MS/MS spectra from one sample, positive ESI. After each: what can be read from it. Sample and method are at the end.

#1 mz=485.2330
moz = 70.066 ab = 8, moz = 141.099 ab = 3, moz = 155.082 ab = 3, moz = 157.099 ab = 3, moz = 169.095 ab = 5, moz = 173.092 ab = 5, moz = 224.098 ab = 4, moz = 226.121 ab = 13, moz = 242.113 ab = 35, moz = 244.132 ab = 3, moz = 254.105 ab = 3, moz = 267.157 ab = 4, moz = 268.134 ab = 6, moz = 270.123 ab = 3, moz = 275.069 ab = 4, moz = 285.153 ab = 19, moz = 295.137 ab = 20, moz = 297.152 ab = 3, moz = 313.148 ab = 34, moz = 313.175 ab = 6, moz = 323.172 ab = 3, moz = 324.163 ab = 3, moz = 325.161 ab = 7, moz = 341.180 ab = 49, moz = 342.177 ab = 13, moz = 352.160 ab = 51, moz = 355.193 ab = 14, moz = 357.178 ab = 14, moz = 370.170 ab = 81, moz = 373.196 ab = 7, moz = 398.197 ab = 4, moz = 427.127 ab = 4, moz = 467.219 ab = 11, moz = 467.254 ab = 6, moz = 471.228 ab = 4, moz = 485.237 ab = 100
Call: Likely formula C20H32N6O8 ([M+H]+, ion C20H33N6O8+). Confidence 0.94. Observed at 584 s.
Peaks: 70.066: C4H8N+ | 173.092: C7H13N2O3+ | 224.098: C5H14N5O5+ | 242.113: C10H16N3O4+ | 268.134: C17H18NO2+ | 342.177: C14H24N5O5+ | 352.160: C15H22N5O5+ | 355.193: C11H27N6O7+ | 357.178: C15H25N4O6+ | 370.170: C15H24N5O6+ | 398.197: C18H28N3O7+ (C2H5N3O lost) | 485.237: C20H33N6O8+ (precursor)
Chance of each structure for C20H32N6O8 [M+H]+: CC(NC(=O)C1CCCN1C(=O)CNC(=O)C(N)CO)C(=O)NCC(=O)N1CCCC1C(=O)O (in silico): 0.22 | something else: 0.78

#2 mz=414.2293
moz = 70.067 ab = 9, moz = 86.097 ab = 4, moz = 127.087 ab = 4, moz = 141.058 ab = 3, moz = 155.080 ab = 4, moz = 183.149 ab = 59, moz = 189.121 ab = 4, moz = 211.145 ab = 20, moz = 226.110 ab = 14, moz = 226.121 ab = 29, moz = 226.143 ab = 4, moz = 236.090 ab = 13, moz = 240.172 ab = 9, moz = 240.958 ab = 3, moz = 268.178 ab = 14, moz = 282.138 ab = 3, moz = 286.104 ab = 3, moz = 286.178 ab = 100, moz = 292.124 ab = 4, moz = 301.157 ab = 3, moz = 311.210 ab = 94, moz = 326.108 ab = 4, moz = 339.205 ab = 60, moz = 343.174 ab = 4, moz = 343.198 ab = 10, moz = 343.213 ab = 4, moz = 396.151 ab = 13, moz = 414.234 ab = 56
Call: Likely formula C18H31N5O6 ([M+H]+, ion C18H32N5O6+). Class: Polypeptides. Confidence 0.95. Observed at 610 s.
Peaks: 86.097: C5H12N+ | 127.087: C6H11N2O+ | 183.149: C10H19N2O+ | 211.145: C11H19N2O2+ | 268.178: C12H22N5O2+ | 286.178: C13H24N3O4+ | 292.124: C9H18N5O6+ | 311.210: C15H27N4O3+ | 339.205: C16H27N4O4+ (C2H5NO2 lost) | 343.198: C15H27N4O5+ (C3H5NO lost) | 414.234: C18H32N5O6+ (precursor)

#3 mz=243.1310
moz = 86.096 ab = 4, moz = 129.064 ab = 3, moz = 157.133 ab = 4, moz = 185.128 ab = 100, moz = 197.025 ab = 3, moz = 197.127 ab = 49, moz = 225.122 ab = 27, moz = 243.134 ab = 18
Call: Likely formula C11H18N2O4 ([M+H]+, ion C11H19N2O4+). Confidence 0.98. Observed at 653 s.
Peaks: 86.096: C5H12N+ | 185.128: C9H17N2O2+ (C2H2O2 lost) | 197.127: C10H17N2O2+ (CH2O2 lost) | 225.122: C11H17N2O3+ (H2O lost) | 243.134: C11H19N2O4+ (precursor)

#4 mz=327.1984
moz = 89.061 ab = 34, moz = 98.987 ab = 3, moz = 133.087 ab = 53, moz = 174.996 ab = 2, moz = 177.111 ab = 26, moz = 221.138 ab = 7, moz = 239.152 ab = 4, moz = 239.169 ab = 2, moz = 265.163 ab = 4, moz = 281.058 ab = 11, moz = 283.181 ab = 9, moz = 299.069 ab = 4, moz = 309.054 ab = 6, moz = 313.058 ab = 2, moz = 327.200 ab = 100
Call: Best structure, with high confidence: heptaethylene glycol, OCCOCCOCCOCCOCCOCCOCCO (C14H30O8, [M+H]+). Confidence 0.92. Observed at 688 s.
Peaks: 89.061: C4H9O2+ (piece *CCOCCO) | 133.087: C6H13O3+ (piece *CCOCCOCCO) | 177.111: C8H17O4+ (piece *CCOCCOCCOCCO) | 221.138: C10H21O5+ (piece *CCOCCOCCOCCOCCO) | 239.152: C10H23O6+ (piece *OCCOCCOCCOCCOCCO) | 265.163: C12H25O6+ (piece *CCOCCOCCOCCOCCOCCO) | 327.200: C14H31O8+ (precursor)
Chance of each structure for C14H30O8 [M+H]+: heptaethylene glycol, OCCOCCOCCOCCOCCOCCOCCO: 0.92 | something else: 0.08

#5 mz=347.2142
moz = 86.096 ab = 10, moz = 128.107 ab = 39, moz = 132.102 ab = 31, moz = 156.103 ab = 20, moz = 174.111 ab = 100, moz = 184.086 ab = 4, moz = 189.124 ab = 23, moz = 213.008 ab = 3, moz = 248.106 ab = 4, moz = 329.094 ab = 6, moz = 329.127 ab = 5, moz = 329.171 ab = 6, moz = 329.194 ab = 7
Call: Composition C16H31N2O6+; not identified further. Confidence 1.00. Observed at 705 s.
Peaks: 86.096: C5H12N+ | 128.107: C7H14NO+ | 132.102: C6H14NO2+ | 156.103: C8H14NO2+ | 174.111: C8H16NO3+ | 189.124: C8H17N2O3+

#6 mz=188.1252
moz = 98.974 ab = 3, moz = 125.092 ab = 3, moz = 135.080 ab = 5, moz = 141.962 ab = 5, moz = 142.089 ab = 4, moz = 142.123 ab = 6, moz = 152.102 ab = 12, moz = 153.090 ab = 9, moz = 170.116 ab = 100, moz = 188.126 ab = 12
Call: Likely formula C9H17NO3 ([M+H]+, ion C9H18NO3+). Confidence 0.98. Observed at 721 s.
Peaks: 135.080: C9H11O+ (2 H2O + NH3 lost) | 142.123: C8H16NO+ (CH2O2 lost) | 153.090: C9H13O2+ (H2O + NH3 lost) | 170.116: C9H16NO2+ (H2O lost) | 188.126: C9H18NO3+ (precursor)
Chance of each structure for C9H17NO3 [M+H]+: 8-amino-7-oxononanoic acid, CC(N)C(=O)CCCCCC(=O)O: 0.28 | something else: 0.72

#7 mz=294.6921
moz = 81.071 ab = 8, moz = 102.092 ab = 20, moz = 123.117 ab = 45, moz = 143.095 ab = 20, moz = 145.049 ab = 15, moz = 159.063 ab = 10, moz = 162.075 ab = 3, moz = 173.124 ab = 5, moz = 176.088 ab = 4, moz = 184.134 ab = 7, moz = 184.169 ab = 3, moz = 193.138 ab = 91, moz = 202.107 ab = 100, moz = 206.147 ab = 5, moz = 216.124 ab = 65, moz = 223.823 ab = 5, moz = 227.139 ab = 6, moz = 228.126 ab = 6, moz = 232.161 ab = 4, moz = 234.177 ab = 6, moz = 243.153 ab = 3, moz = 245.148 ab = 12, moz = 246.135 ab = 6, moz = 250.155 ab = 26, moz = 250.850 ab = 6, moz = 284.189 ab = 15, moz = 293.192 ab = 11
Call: Unassigned. Observed at 736 s.

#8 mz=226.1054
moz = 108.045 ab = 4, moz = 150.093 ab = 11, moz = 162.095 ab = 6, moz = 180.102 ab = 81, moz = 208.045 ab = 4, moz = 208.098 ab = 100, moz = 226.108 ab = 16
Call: Likely formula C11H15NO4 ([M+H]+, ion C11H16NO4+). Confidence 0.91. Observed at 742 s.
Peaks: 108.045: C6H6NO+ | 150.093: C9H12NO+ (C2H4O3 lost) | 180.102: C10H14NO2+ (CH2O2 lost) | 208.098: C11H14NO3+ (H2O lost) | 226.108: C11H16NO4+ (precursor)
Chance of each structure for C11H15NO4 [M+H]+: CC12C(=O)N(CCO)C(=O)C1C1CCC2O1: 0.14 | something else: 0.86

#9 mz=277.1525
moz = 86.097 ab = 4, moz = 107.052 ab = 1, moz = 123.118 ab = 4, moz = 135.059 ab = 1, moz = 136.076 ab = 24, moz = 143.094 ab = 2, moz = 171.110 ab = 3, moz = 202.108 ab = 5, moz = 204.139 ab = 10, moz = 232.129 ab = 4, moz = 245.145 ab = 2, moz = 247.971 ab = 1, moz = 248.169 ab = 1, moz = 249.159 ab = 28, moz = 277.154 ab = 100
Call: Composition C15H21N2O3+; not identified further. Class: Carboxylic acids and derivatives. Confidence 1.00. Observed at 742 s.
Peaks: 86.097: C5H12N+ | 123.118: C9H15+ | 136.076: C8H10NO+ | 204.139: C13H18NO+ (C2H3NO2 lost) | 249.159: C14H21N2O2+ (CO lost) | 277.154: C15H21N2O3+ (precursor)

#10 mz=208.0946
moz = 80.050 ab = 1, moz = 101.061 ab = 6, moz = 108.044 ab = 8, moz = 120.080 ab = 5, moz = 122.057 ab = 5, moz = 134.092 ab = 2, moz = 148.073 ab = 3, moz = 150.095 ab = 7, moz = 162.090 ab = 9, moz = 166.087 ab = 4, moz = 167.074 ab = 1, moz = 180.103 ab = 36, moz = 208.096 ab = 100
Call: Composition C11H14NO3+; not identified further. Confidence 1.00. Observed at 743 s.
Peaks: 101.061: C5H9O2+ | 108.044: C6H6NO+ | 120.080: C8H10N+ (C3H4O3 lost) | 162.090: C10H12NO+ (CH2O2 lost) | 166.087: C9H12NO2+ (C2H2O lost) | 180.103: C10H14NO2+ (CO lost) | 208.096: C11H14NO3+ (precursor)

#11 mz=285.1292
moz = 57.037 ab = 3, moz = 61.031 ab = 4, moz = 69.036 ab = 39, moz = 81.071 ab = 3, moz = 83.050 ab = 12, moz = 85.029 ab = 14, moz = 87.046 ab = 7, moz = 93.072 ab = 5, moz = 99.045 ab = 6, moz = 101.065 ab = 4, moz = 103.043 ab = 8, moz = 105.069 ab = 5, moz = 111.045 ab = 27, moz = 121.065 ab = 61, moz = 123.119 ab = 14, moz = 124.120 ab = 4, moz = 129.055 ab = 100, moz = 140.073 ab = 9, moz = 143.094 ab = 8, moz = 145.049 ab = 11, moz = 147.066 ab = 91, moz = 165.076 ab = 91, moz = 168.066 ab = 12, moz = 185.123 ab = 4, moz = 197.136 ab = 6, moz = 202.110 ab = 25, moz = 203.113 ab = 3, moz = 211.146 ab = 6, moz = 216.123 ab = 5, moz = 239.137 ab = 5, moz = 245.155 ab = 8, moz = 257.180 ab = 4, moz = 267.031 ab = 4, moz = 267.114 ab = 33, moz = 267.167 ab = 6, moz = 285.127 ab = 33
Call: Likely formula C14H20O6 ([M+H]+, ion C14H21O6+). Confidence 0.98. Observed at 747 s.
Peaks: 83.050: C5H7O+ | 85.029: C4H5O2+ | 99.045: C5H7O2+ | 105.069: C8H9+ | 111.045: C6H7O2+ | 121.065: C8H9O+ | 129.055: C6H9O3+ | 145.049: C6H9O4+ | 147.066: C6H11O4+ | 165.076: C6H13O5+

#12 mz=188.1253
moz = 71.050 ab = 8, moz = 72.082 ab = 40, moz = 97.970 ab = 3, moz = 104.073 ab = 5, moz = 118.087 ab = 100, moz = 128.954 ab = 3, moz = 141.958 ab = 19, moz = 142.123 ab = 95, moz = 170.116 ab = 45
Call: Likely formula C9H17NO3 ([M+H]+, ion C9H18NO3+). Confidence 0.98. Observed at 754 s.
Peaks: 71.050: C4H7O+ | 72.082: C4H10N+ | 104.073: C4H10NO2+ (C5H8O lost) | 118.087: C5H12NO2+ (C4H6O lost) | 142.123: C8H16NO+ (CH2O2 lost) | 170.116: C9H16NO2+ (H2O lost)
Chance of each structure for C9H17NO3 [M+H]+: 2-(butanoylamino)pentanoic acid, CCCC(=O)NC(CCC)C(=O)O: 0.06 | 3-methyl-2-(2-methylpropanoylamino)butanoic acid, CC(C)C(=O)NC(C(=O)O)C(C)C: 0.06 | something else: 0.88

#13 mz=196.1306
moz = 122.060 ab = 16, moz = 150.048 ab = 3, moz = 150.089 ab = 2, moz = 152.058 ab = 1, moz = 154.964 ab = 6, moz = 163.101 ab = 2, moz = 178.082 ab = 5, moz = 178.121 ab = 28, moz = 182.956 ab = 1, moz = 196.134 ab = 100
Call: Composition C11H18NO2+; not identified further. Confidence 0.99. Observed at 754 s.
Peaks: 122.060: C7H8NO+ (C4H10O lost) | 178.121: C11H16NO+ (H2O lost) | 196.134: C11H18NO2+ (precursor)

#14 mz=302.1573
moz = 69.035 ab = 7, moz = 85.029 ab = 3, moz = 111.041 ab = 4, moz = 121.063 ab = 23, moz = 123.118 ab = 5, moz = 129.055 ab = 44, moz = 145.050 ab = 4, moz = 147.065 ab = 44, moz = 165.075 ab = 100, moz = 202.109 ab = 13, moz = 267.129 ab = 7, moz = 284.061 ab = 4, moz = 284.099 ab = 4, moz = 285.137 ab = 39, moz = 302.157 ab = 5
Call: Composition C14H24NO6+; not identified further. Confidence 0.98. Observed at 756 s.
Peaks: 69.035: C4H5O+ | 123.118: C9H15+ | 129.055: C6H9O3+ | 145.050: C6H9O4+ | 147.065: C6H11O4+ | 165.075: C6H13O5+ | 202.109: C9H16NO4+ | 285.137: C14H21O6+ (NH3 lost) | 302.157: C14H24NO6+ (precursor)

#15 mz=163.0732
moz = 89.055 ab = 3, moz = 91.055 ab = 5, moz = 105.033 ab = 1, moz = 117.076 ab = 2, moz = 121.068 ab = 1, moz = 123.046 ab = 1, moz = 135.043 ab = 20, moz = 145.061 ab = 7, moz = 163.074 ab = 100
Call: Composition C10H11O2+; not identified further. Confidence 1.00. Observed at 760 s.
Peaks: 91.055: C7H7+ (C3H4O2 lost) | 105.033: C7H5O+ (C3H6O lost) | 123.046: C7H7O2+ (C3H4 lost) | 135.043: C8H7O2+ (C2H4 lost) | 163.074: C10H11O2+ (precursor)

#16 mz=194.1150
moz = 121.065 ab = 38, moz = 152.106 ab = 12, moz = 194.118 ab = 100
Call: Likely formula C11H15NO2 ([M+H]+, ion C11H16NO2+). Confidence 0.92. Observed at 772 s.
Peaks: 121.065: C8H9O+ (C3H7NO lost) | 152.106: C9H14NO+ (C2H2O lost) | 194.118: C11H16NO2+ (precursor)
Chance of each structure for C11H15NO2 [M+H]+: N-[2-(4-hydroxyphenyl)ethyl]-N-methylacetamide, CC(=O)N(C)CCc1ccc(O)cc1: 0.36 | something else: 0.64

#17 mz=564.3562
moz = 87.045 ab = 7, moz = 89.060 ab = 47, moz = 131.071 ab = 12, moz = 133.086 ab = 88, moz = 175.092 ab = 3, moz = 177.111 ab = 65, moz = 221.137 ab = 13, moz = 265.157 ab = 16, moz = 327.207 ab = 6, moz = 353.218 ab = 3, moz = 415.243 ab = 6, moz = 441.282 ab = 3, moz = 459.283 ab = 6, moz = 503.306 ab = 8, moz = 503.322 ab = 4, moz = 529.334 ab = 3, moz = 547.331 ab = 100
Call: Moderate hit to dodecaethylene glycol, OCCOCCOCCOCCOCCOCCOCCOCCOCCOCCOCCOCCO; C24H50O13 as [M+NH4]+. The formula is firmer than the structure. Observed at 782 s.
Peaks: 87.045: C4H7O2+ | 89.060: C4H9O2+ | 131.071: C6H11O3+ | 133.086: C6H13O3+ | 177.111: C8H17O4+ | 221.137: C10H21O5+ | 265.157: C19H21O+ | 503.306: C22H47O12+ (C2H7NO lost) | 547.331: C24H51O13+ (NH3 lost)

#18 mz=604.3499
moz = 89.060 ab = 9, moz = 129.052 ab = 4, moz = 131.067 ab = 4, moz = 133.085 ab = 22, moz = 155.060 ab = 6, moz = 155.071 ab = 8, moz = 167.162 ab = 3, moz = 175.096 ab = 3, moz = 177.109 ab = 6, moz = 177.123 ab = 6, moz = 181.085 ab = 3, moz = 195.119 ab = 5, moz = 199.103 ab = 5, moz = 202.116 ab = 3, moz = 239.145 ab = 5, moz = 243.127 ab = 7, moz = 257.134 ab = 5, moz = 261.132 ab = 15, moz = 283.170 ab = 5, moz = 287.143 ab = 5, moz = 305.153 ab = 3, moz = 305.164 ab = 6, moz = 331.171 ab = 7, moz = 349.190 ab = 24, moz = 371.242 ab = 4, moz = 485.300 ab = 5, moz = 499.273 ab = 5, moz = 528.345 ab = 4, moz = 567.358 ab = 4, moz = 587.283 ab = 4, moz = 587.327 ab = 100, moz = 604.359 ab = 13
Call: Likely formula C26H50O14 ([M+NH4]+, ion C26H54NO14+). Confidence 0.91. Observed at 782 s.
Peaks: 89.060: C4H9O2+ | 133.085: C6H13O3+ | 155.071: C8H11O3+ | 239.145: C17H19O+ | 257.134: C20H17+ | 261.132: C12H21O6+ | 283.170: C19H23O2+ | 287.143: C21H19O+ | 331.171: C23H23O2+ | 485.300: C22H45O11+ | 499.273: C22H43O12+ | 587.327: C26H51O14+ (NH3 lost) | 604.359: C26H54NO14+ (precursor)

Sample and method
Source: Aspergillus sydowii
Mass spectrometer: TripleTOF 5600
Preparation in this study: Cell-free supernatant lyophilized, extracted with cold acetone, resuspended in water:acetonitrile 95:5. Phenyl-Hexyl nanoLC, TripleTOF 5600+ ESI positive, data-dependent acquisition.
This injection: method: TripleTOF 5600+ positive, Phenyl-Hexyl nanoLC; strain: EXF-12860; time: 4 days; treatment: 1 M NaCl (optimal); material: culture supernatant
Study: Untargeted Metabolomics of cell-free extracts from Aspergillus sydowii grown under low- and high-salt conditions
